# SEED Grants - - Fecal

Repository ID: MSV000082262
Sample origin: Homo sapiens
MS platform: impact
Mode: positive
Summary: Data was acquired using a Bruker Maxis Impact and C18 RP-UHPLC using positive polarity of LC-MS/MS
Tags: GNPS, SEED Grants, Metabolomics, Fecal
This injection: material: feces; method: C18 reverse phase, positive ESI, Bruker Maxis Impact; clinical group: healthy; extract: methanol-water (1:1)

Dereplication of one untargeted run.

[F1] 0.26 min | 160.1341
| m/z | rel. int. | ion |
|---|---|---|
| 58.068 | 4 |  |
| 60.082 | 12 | C3H10N+ loss of C5H8O2 |
| 83.049 | 20 | C5H7O+ loss of C3H11NO |
| 101.060 | 60 | C5H9O2+ loss of C3H9N |
| 115.025 | 2 |  |
| 118.065 | 3 |  |
| 120.079 | 2 |  |
| 160.134 | 100 | precursor |
Result: The ion is C8H18NO2+.

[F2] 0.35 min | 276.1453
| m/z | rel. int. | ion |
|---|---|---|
| 84.080 | 19 | C5H10N+ loss of C7H12O6 |
| 86.097 | 18 | C5H12N+ loss of C7H10O6 |
| 87.032 | 18 |  |
| 88.038 | 12 | C3H6NO2+ loss of C9H16O4 |
| 97.028 | 22 | C5H5O2+ loss of C7H17NO4 |
| 98.097 | 15 | C6H12N+ loss of C6H10O6 |
| 98.975 | 16 |  |
| 100.991 | 13 |  |
| 112.038 | 20 | C5H6NO2+ loss of C7H16O4 |
| 126.055 | 12 | C6H8NO2+ loss of C6H14O4 |
| 128.108 | 31 | C7H14NO+ loss of C5H8O5 |
| 132.103 | 11 | C6H14NO2+ loss of C6H8O4 |
| 138.054 | 14 | C7H8NO2+ loss of C5H14O4 |
| 143.058 | 15 |  |
| 144.104 | 14 |  |
| 145.017 | 17 |  |
| 150.090 | 11 | C9H12NO+ loss of C3H10O5 |
| 154.085 | 15 | C8H12NO2+ loss of C4H10O4 |
| 161.069 | 33 |  |
| 163.030 | 13 |  |
| 168.102 | 11 | C9H14NO2+ loss of C3H8O4 |
| 170.119 | 11 | C9H16NO2+ loss of C3H6O4 |
| 174.992 | 13 |  |
| 181.041 | 16 |  |
| 191.024 | 13 |  |
| 198.114 | 21 | C10H16NO3+ loss of C2H6O3 |
| 212.129 | 34 | C11H18NO3+ loss of CH2O2 + H2O |
| 216.122 | 48 | C10H18NO4+ loss of C2H4O2 |
| 230.141 | 100 | C11H20NO4+ loss of CH2O2 |
| 231.143 | 15 |  |
| 234.953 | 15 |  |
| 244.121 | 18 | C11H18NO5+ loss of CH4O |
| 258.134 | 30 | C12H20NO5+ loss of H2O |
| 260.114 | 16 | C11H18NO6+ loss of CH4 |
| 262.129 | 20 | C11H20NO6+ loss of CH2 |
| 276.143 | 15 | precursor |
Result: The ion is C12H22NO6+. Likely class: Carboxylic acids and derivatives.

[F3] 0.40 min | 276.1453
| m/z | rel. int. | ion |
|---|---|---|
| 86.096 | 11 | C5H12N+ loss of C7H10O6 |
| 87.032 | 13 |  |
| 88.040 | 15 | C3H6NO2+ loss of C9H16O4 |
| 97.028 | 10 | C5H5O2+ loss of C7H17NO4 |
| 98.097 | 10 | C6H12N+ loss of C6H10O6 |
| 99.044 | 6 | C5H7O2+ loss of C7H15NO4 |
| 107.073 | 7 |  |
| 112.039 | 15 | C5H6NO2+ loss of C7H16O4 |
| 124.074 | 6 | C7H10NO+ loss of C5H12O5 |
| 126.056 | 6 | C6H8NO2+ loss of C6H14O4 |
| 127.039 | 9 | C6H7O3+ loss of C6H15NO3 |
| 128.108 | 26 | C7H14NO+ loss of C5H8O5 |
| 132.101 | 6 | C6H14NO2+ loss of C6H8O4 |
| 133.043 | 7 |  |
| 138.055 | 9 | C7H8NO2+ loss of C5H14O4 |
| 140.108 | 8 | C8H14NO+ loss of C4H8O5 |
| 143.058 | 15 |  |
| 144.101 | 9 | C7H14NO2+ loss of C5H8O4 |
| 155.004 | 6 |  |
| 156.066 | 8 | C7H10NO3+ loss of C5H12O3 |
| 161.069 | 26 |  |
| 164.106 | 12 | C10H14NO+ loss of C2H8O5 |
| 168.102 | 8 | C9H14NO2+ loss of C3H8O4 |
| 170.119 | 9 | C9H16NO2+ loss of C3H6O4 |
| 173.013 | 15 |  |
| 176.085 | 7 |  |
| 177.035 | 9 |  |
| 191.023 | 12 |  |
| 210.113 | 7 | C11H16NO3+ loss of CH6O3 |
| 212.130 | 37 | C11H18NO3+ loss of CH2O2 + H2O |
| 214.143 | 11 | C11H20NO3+ loss of CH2O3 |
| 230.139 | 100 | C11H20NO4+ loss of CH2O2 |
| 231.141 | 9 |  |
| 234.951 | 6 |  |
| 258.136 | 31 | C12H20NO5+ loss of H2O |
| 276.143 | 12 | precursor |
Result: The ion is C12H22NO6+. Likely class: Carboxylic acids and derivatives.
Structure candidates for C12H23NO7 [M+H-H2O]+, most likely first: CC(C)CC(NCC(=O)C(O)C(O)C(O)CO)C(=O)O 0.18; CC(C)CC(NC(C=O)C(O)C(O)C(O)CO)C(=O)O 0.16; something else 0.66

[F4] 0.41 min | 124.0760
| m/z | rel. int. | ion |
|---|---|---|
| 80.049 | 24 | C5H6N+ loss of C2H4O |
| 81.057 | 14 |  |
| 83.037 | 31 |  |
| 94.065 | 12 | C6H8N+ loss of CH2O |
| 95.070 | 4 |  |
| 96.045 | 3 | C5H6NO+ loss of C2H4 |
| 96.079 | 6 | C6H10N+ loss of CO |
| 105.046 | 6 |  |
| 106.066 | 8 | C7H8N+ loss of H2O |
| 107.071 | 4 |  |
| 109.052 | 8 |  |
| 111.030 | 9 |  |
| 121.087 | 7 |  |
| 122.059 | 5 |  |
| 122.097 | 14 |  |
| 124.076 | 100 | precursor |
Result: C7H10NO+; most likely C7H9NO as [M+H]+. No structure assigned. Likely class: Pyridines and derivatives.

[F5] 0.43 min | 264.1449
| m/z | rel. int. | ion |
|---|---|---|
| 86.097 | 8 | C5H12N+ loss of C6H10O6 |
| 87.032 | 15 |  |
| 88.040 | 3 |  |
| 98.097 | 5 | C6H12N+ loss of C5H10O6 |
| 102.055 | 2 |  |
| 108.046 | 2 |  |
| 114.054 | 3 |  |
| 122.069 | 2 |  |
| 126.055 | 5 | C6H8NO2+ loss of C5H14O4 |
| 128.108 | 15 | C7H14NO+ loss of C4H8O5 |
| 131.058 | 29 |  |
| 139.063 | 2 |  |
| 140.106 | 2 |  |
| 144.066 | 6 | C6H10NO3+ loss of C5H12O3 |
| 158.081 | 4 |  |
| 160.101 | 4 |  |
| 162.054 | 3 |  |
| 164.107 | 4 |  |
| 165.044 | 2 |  |
| 167.073 | 3 |  |
| 173.014 | 4 |  |
| 182.119 | 25 | C10H16NO2+ loss of CH6O4 |
| 183.122 | 3 |  |
| 189.007 | 2 |  |
| 189.100 | 6 |  |
| 190.049 | 2 |  |
| 190.073 | 4 | C7H12NO5+ loss of C4H10O |
| 191.023 | 3 |  |
| 200.129 | 100 | C10H18NO3+ loss of CH2O2 + H2O |
| 201.132 | 8 |  |
| 218.139 | 7 | C10H20NO4+ loss of CH2O2 |
| 219.112 | 3 |  |
| 228.124 | 21 | C11H18NO4+ loss of 2 H2O |
| 229.126 | 4 |  |
| 246.134 | 13 | C11H20NO5+ loss of H2O |
| 262.112 | 3 |  |
Result: C11H22NO6+; most likely C11H21NO6 as [M+H]+. No structure assigned.
Structure candidates for C11H21NO6 [M+H]+, most likely first: CC(C)CC(NCC(=O)C(O)C(O)CO)C(=O)O 0.19; CC(C)CC(NCC1(O)OCC(O)C1O)C(=O)O (in silico) 0.16; something else 0.65

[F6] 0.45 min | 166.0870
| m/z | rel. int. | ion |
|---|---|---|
| 77.037 | 3 |  |
| 79.055 | 5 | C6H7+ loss of C3H5NO2 |
| 84.960 | 4 |  |
| 91.054 | 9 | C7H7+ benzyl/tropylium |
| 93.070 | 6 | C7H9+ loss of C2H3NO2 |
| 95.049 | 8 | C6H7O+ loss of C3H5NO |
| 103.054 | 67 | C8H7+ loss of CH5NO2 |
| 104.057 | 3 |  |
| 105.045 | 13 |  |
| 106.064 | 2 |  |
| 107.074 | 4 |  |
| 119.072 | 2 |  |
| 120.081 | 100 | C8H10N+ phenylalanine immonium |
| 121.085 | 7 |  |
| 164.108 | 3 |  |
Result: [M+H]+, C9H11NO2, c1cccc(CC(N)C(=O)O)c1, Phenylalanine [level 2]. Compound class: Organic acids and derivatives > Carboxylic acids and derivatives.

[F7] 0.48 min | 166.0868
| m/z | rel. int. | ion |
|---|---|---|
| 77.040 | 3 |  |
| 79.055 | 6 | C6H7+ loss of C3H5NO2 |
| 84.960 | 3 |  |
| 91.054 | 8 | C7H7+ benzyl/tropylium |
| 93.069 | 7 | C7H9+ loss of C2H3NO2 |
| 95.049 | 7 | C6H7O+ loss of C3H5NO |
| 103.054 | 71 | C8H7+ loss of CH5NO2 |
| 104.058 | 5 |  |
| 105.045 | 13 |  |
| 107.049 | 3 |  |
| 107.074 | 2 |  |
| 118.064 | 2 | C8H8N+ loss of CH4O2 |
| 119.072 | 3 |  |
| 120.081 | 100 | C8H10N+ phenylalanine immonium |
| 121.083 | 5 |  |
| 164.108 | 2 |  |
Result: Putatively Phenylalanine (C9H11NO2, [M+H]+): NC(Cc1ccccc1)C(=O)O

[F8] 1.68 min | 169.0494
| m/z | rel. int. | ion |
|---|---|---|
| 56.966 | 2 |  |
| 65.041 | 2 |  |
| 68.997 | 16 | C3HO2+ loss of C5H8O2 |
| 79.054 | 4 | C6H7+ loss of C2H2O4 |
| 84.960 | 29 |  |
| 97.028 | 4 | C5H5O2+ loss of C3H4O2 |
| 98.036 | 4 |  |
| 102.970 | 5 |  |
| 105.041 | 2 |  |
| 109.027 | 3 |  |
| 111.007 | 100 | C5H3O3+ loss of C3H6O |
| 111.045 | 4 | C6H7O2+ loss of C2H2O2 |
| 124.017 | 5 |  |
| 124.076 | 4 |  |
| 126.031 | 31 |  |
| 141.054 | 37 | C7H9O3+ loss of CO |
| 142.059 | 3 |  |
| 151.040 | 3 |  |
| 153.018 | 2 |  |
| 162.052 | 2 |  |
| 169.050 | 2 | precursor |
Result: The ion is C8H9O4+.

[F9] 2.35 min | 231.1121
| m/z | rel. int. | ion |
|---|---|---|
| 95.082 | 4 |  |
| 98.984 | 4 |  |
| 99.046 | 6 |  |
| 105.033 | 11 |  |
| 115.056 | 4 |  |
| 118.065 | 5 | C8H8N+ loss of C5H7NO2 |
| 123.080 | 6 |  |
| 130.065 | 19 | C9H8N+ loss of C4H7NO2 |
| 141.068 | 6 |  |
| 142.064 | 4 | C10H8N+ loss of C3H7NO2 |
| 143.072 | 43 |  |
| 144.079 | 16 |  |
| 146.060 | 4 | C9H8NO+ loss of C4H7NO |
| 151.039 | 6 |  |
| 153.023 | 4 |  |
| 154.064 | 6 | C11H8N+ loss of C2H7NO2 |
| 156.081 | 12 | C11H10N+ loss of C2H5NO2 |
| 157.090 | 9 |  |
| 158.096 | 100 | C11H12N+ loss of C2H3NO2 |
| 159.099 | 6 |  |
| 160.995 | 6 |  |
| 168.081 | 22 | C12H10N+ loss of CH5NO2 |
| 169.086 | 9 |  |
| 170.096 | 5 | C12H12N+ loss of CH3NO2 |
| 173.012 | 5 |  |
| 181.047 | 7 |  |
| 181.132 | 5 |  |
| 182.083 | 7 |  |
| 189.041 | 6 |  |
| 191.944 | 4 |  |
| 197.011 | 8 |  |
| 201.046 | 6 |  |
| 203.083 | 4 |  |
| 215.021 | 5 |  |
| 216.066 | 4 |  |
| 217.072 | 5 |  |
Result: Tentative: Tetrahydroharman-3-carboxylic acid (C13H14N2O2, [M+H]+), CC1NC(C(=O)O)Cc2c1[nH]c1ccccc21, or a close isomer.

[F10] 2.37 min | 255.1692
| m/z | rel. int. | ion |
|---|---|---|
| 105.035 | 5 | C7H5O+ loss of C6H18N2O2 |
| 107.060 | 12 | C6H7N2+ loss of C7H16O3 |
| 108.067 | 20 | C3H10NO3+ loss of C10H13N |
| 109.072 | 5 |  |
| 121.074 | 6 |  |
| 122.083 | 3 |  |
| 123.093 | 3 |  |
| 126.079 | 3 |  |
| 131.000 | 3 |  |
| 135.092 | 4 | C8H11N2+ loss of C5H12O3 |
| 163.121 | 4 |  |
| 171.031 | 3 |  |
| 175.026 | 4 |  |
| 179.002 | 3 |  |
| 191.123 | 4 |  |
| 191.154 | 55 | C12H19N2+ loss of CH2O2 + H2O |
| 192.156 | 6 |  |
| 198.924 | 6 |  |
| 207.053 | 5 |  |
| 209.165 | 5 | C12H21N2O+ loss of CH2O2 |
| 215.017 | 3 |  |
| 216.938 | 8 |  |
| 217.940 | 4 |  |
| 219.148 | 100 | C13H19N2O+ loss of 2 H2O |
| 220.151 | 11 |  |
| 234.950 | 79 |  |
| 235.947 | 5 |  |
| 236.948 | 8 |  |
| 237.119 | 3 |  |
| 237.159 | 86 | C13H21N2O2+ loss of H2O |
| 238.163 | 10 |  |
| 239.172 | 4 |  |
| 252.959 | 21 |  |
| 253.104 | 4 |  |
| 253.133 | 4 |  |
| 255.169 | 74 | precursor |
Result: C13H23N2O3+; most likely C13H22N2O3 as [M+H]+. No structure assigned. Likely class: Hydroxy acids and derivatives.

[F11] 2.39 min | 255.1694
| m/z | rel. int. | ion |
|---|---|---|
| 105.033 | 4 | C7H5O+ loss of C6H18N2O2 |
| 107.058 | 7 |  |
| 108.068 | 17 |  |
| 121.073 | 3 |  |
| 126.078 | 3 |  |
| 135.090 | 4 |  |
| 137.062 | 4 |  |
| 139.087 | 4 |  |
| 149.106 | 5 |  |
| 153.098 | 3 |  |
| 156.973 | 3 |  |
| 163.121 | 4 |  |
| 165.099 | 3 |  |
| 167.072 | 5 | C9H11O3+ loss of C4H12N2 |
| 170.962 | 3 |  |
| 174.983 | 4 |  |
| 177.008 | 4 |  |
| 177.138 | 3 |  |
| 181.051 | 6 |  |
| 183.034 | 4 |  |
| 189.041 | 4 |  |
| 191.155 | 44 | C12H19N2+ loss of CH2O2 + H2O |
| 192.160 | 4 |  |
| 198.931 | 5 |  |
| 209.162 | 4 |  |
| 213.076 | 3 |  |
| 216.941 | 11 |  |
| 219.149 | 100 | C13H19N2O+ loss of 2 H2O |
| 220.152 | 11 |  |
| 234.951 | 50 |  |
| 235.950 | 4 |  |
| 236.950 | 7 |  |
| 237.159 | 67 | C13H21N2O2+ loss of H2O |
| 238.164 | 12 |  |
| 252.959 | 16 |  |
| 255.170 | 76 | precursor |
Result: C13H23N2O3+; most likely C13H22N2O3 as [M+H]+. No structure assigned. Likely class: Hydroxy acids and derivatives.

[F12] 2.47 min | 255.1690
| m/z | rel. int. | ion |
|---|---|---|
| 95.059 | 2 |  |
| 107.059 | 10 | C6H7N2+ loss of C7H16O3 |
| 108.067 | 27 | C3H10NO3+ loss of C10H13N |
| 109.072 | 4 |  |
| 121.075 | 12 | C7H9N2+ loss of C6H14O3 |
| 122.081 | 4 |  |
| 123.089 | 2 |  |
| 126.078 | 4 |  |
| 135.092 | 3 |  |
| 137.060 | 4 |  |
| 139.087 | 2 |  |
| 148.099 | 3 |  |
| 177.138 | 3 |  |
| 191.154 | 52 | C12H19N2+ loss of CH2O2 + H2O |
| 192.156 | 6 |  |
| 198.931 | 4 |  |
| 201.139 | 2 |  |
| 209.162 | 4 |  |
| 216.939 | 5 |  |
| 219.100 | 2 |  |
| 219.149 | 100 | C13H19N2O+ loss of 2 H2O |
| 220.152 | 11 |  |
| 234.951 | 25 |  |
| 235.951 | 3 |  |
| 236.946 | 2 |  |
| 237.159 | 63 | C13H21N2O2+ loss of H2O |
| 238.162 | 8 |  |
| 252.960 | 10 |  |
| 255.169 | 66 | precursor |
Result: C13H23N2O3+; most likely C13H22N2O3 as [M+H]+. No structure assigned. Likely class: Hydroxy acids and derivatives.

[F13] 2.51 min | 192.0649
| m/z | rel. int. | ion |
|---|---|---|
| 91.054 | 2 | C7H7+ loss of C3H3NO3 |
| 104.050 | 2 | C7H6N+ loss of C3H4O3 |
| 118.065 | 4 | C8H8N+ loss of C2H2O3 |
| 128.049 | 47 | C9H6N+ loss of CH2O2 + H2O |
| 129.049 | 4 |  |
| 132.044 | 17 | C8H6NO+ loss of C2H4O2 |
| 137.047 | 4 |  |
| 146.059 | 100 | C9H8NO+ loss of CH2O2 |
| 147.063 | 8 |  |
Result: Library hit: (2-oxo-2,3-dihydro-1H-indol-3-yl)acetic acid; C10H9NO3; [M+H]+; O=C(O)CC1C(O)=Nc2ccccc21. The spectrum does not separate it from 2-oxo-1,2,3,4-tetrahydroquinoline-4-carboxylic acid (O=C1CC(C(=O)O)c2ccccc2N1).

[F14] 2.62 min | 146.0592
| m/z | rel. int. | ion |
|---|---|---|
| 56.965 | 6 |  |
| 84.960 | 14 |  |
| 91.053 | 18 | C7H7+ loss of C2HNO |
| 95.049 | 7 |  |
| 101.037 | 5 | C8H5+ loss of CH3NO |
| 102.046 | 5 |  |
| 105.042 | 15 |  |
| 117.056 | 15 |  |
| 118.065 | 6 | C8H8N+ loss of CO |
| 128.049 | 100 | C9H6N+ loss of H2O |
| 129.048 | 33 |  |
| 130.062 | 8 |  |
| 131.069 | 8 |  |
| 132.042 | 8 |  |
| 133.044 | 5 |  |
| 146.059 | 52 | precursor |
Result: The ion is C9H8NO+.

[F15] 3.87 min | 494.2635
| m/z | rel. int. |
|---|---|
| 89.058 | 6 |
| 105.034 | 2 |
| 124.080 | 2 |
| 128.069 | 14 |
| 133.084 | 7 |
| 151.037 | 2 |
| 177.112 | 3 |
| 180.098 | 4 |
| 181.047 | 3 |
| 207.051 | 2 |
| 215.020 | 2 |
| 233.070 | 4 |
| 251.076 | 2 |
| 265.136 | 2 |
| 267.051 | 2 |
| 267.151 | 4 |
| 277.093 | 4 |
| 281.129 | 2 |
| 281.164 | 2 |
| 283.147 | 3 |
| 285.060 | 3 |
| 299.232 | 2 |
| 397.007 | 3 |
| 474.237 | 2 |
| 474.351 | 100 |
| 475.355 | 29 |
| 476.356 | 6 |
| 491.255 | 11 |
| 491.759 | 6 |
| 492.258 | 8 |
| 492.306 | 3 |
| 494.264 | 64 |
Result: Unassigned.

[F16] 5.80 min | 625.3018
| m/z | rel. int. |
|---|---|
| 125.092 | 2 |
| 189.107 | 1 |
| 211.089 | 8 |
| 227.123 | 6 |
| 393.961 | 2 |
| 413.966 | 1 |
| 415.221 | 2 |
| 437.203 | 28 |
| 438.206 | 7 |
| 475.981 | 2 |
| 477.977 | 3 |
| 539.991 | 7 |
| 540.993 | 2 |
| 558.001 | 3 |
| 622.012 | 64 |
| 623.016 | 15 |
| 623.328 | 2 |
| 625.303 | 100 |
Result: Not annotated.

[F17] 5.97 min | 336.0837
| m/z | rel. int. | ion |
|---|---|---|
| 77.036 | 4 |  |
| 95.046 | 6 |  |
| 105.030 | 100 | C2H5N2O3+ |
| 106.034 | 9 |  |
| 149.055 | 88 | C5H10FN2S+ loss of C10H5NO3 |
| 150.058 | 15 |  |
| 151.061 | 4 |  |
| 160.986 | 13 |  |
| 178.996 | 27 |  |
| 197.006 | 46 |  |
| 198.009 | 3 |  |
| 215.016 | 69 |  |
| 216.020 | 5 |  |
| 233.026 | 4 |  |
| 267.046 | 8 |  |
| 285.056 | 8 |  |
Result: Formula only (level 4): C15H14FN3O3S, [M+H]+.
